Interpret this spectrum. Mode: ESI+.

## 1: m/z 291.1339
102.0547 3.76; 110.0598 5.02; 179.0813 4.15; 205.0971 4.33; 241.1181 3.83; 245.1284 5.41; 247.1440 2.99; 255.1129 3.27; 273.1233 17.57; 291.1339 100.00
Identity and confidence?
The ion is C15H19N2O4+. Eluted at 1.9 min.
Peaks: 291.1339: C15H19N2O4+ (precursor); 273.1233: C15H17N2O3+ loss of H2O; 255.1129: C15H15N2O2+ loss of 2 H2O; 247.1440: C14H19N2O2+ loss of CO2; 245.1284: C14H17N2O2+ loss of CH2O2; 241.1181: C11H17N2O4+ loss of C4H2; 205.0971: C11H13N2O2+ loss of C4H6O2; 179.0813: C9H11N2O2+; 110.0598: C6H8NO+; 102.0547: C4H8NO2+

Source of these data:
Mass spectrometer: Orbitrap Fusion Lumos
Preparation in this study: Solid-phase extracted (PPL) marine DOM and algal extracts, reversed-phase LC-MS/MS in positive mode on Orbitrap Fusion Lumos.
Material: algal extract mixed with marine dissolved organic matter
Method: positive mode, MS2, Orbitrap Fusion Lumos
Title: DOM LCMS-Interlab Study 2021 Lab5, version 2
